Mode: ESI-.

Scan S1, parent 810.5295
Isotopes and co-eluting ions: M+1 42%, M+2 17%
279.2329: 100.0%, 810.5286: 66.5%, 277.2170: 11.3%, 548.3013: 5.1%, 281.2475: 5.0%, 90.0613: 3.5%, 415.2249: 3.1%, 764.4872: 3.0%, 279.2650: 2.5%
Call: Ion C44H77NO10P-, likely [M-H]- of C44H78NO10P; structure open. Class: Glycerophospholipids. RT = 12.9 min Energy setting: 21.5.
Peak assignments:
  277.2170 C18H29O2-
  279.2329 C18H31O2-
  810.5286 C44H77NO10P- precursor

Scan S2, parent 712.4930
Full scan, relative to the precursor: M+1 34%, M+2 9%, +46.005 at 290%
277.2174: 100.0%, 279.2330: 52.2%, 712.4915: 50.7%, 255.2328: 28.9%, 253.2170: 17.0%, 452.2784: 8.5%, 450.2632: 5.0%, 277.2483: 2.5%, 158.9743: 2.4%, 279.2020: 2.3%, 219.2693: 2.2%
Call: Level 3: PE 34:3 | C39H72NO8P | [M-H]-. RT = 13.0 min Energy setting: 21.5.
Peak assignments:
  253.2170 C16H29O2-
  255.2328 C16H31O2-
  277.2174 C18H29O2-
  279.2330 C18H31O2-
  450.2632 C21H41NO7P-
  452.2784 C21H43NO7P-
  712.4915 C39H71NO8P- precursor

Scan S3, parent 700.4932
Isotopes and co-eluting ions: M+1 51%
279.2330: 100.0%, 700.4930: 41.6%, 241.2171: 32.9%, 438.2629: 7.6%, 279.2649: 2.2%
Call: Best ion formula, uncertain: C38H71NO8P-. RT = 13.0 min Energy setting: 21.5.
Peak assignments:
  241.2171 C15H29O2-
  279.2330 C18H31O2-
  438.2629 C20H41NO7P-
  700.4930 C38H71NO8P- precursor

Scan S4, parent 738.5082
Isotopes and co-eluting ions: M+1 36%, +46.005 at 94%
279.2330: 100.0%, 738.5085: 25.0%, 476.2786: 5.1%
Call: Level 3: PE 18:2_18:2 | C41H74NO8P | [M-H]-. Double-bond positions are not determined. RT = 12.9 min Energy setting: 21.5.
Peak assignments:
  279.2330 C18H31O2-
  476.2786 C23H43NO7P-
  738.5085 C41H73NO8P- precursor

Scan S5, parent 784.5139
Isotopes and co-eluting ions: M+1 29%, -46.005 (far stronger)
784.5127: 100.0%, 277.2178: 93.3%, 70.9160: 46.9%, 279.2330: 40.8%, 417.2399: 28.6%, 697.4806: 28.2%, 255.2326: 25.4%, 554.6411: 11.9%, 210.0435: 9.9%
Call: Composition C42H75NO10P-; not identified further. RT = 13.0 min Energy setting: 21.5.
Peak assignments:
  255.2326 C16H31O2-
  277.2178 C18H29O2-
  279.2330 C18H31O2-
  417.2399 C21H38O6P-
  697.4806 C39H70O8P- (loss of C3H5NO2)
  784.5127 C42H75NO10P- precursor

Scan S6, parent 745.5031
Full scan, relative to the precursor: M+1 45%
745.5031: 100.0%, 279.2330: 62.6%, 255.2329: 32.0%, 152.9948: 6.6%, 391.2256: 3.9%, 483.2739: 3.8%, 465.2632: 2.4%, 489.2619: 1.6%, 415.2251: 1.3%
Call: phosphatidylglycerol (or its isomer BMP); PG 16:0_18:2; C40H75O10P; [M-H]-. RT = 13.1 min Energy setting: 21.5.
Peak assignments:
  255.2329 C16H31O2-
  279.2330 C18H31O2-
  391.2256 C19H36O6P-
  483.2739 C22H44O9P-
  745.5031 C40H74O10P- precursor

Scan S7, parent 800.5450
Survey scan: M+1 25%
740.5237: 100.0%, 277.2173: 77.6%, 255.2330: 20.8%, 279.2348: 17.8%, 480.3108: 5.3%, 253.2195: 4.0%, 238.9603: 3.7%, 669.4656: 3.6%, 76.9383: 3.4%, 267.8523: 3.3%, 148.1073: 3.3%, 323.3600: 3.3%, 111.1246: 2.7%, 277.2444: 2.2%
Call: Head-group and chain ions give phosphatidylcholine: PC 16:0_18:3, C42H78NO8P, [M+HCOO]-. Chain lengths come from the fragments; sn-positions and double-bond positions are open. RT = 13.0 min Energy setting: 21.5.
Peak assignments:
  255.2330 C16H31O2-
  277.2173 C18H29O2-
  480.3108 C23H47NO7P-
  740.5237 C41H75NO8P- (loss of C2H4O2)

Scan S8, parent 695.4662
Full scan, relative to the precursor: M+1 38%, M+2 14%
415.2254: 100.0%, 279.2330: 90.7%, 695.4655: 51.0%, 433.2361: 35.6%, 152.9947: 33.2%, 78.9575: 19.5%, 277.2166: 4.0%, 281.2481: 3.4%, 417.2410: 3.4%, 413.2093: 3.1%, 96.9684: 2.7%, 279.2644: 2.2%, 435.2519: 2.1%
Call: Head-group and chain ions give phosphatidic acid: PA 18:2_18:2, C39H69O8P, [M-H]-. RT = 13.0 min Energy setting: 21.5.
Peak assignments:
  277.2166 C18H29O2-
  279.2330 C18H31O2-
  415.2254 C21H36O6P-
  433.2361 C21H38O7P-
  695.4655 C39H68O8P- precursor

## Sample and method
Organism: Solanum lycopersicum
Instrument: Thermo Q Exactive Plus Orbitrap
Preparation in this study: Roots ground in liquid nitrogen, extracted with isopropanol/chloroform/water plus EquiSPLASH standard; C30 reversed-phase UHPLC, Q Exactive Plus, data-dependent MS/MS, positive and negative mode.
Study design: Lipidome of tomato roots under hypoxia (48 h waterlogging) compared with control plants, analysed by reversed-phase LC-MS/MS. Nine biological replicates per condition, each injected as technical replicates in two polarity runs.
Material: roots
Method: C30 reversed phase, negative mode
Extract: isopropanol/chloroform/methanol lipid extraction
Strain: Moneymaker
Treatment: control (no waterlogging)
Data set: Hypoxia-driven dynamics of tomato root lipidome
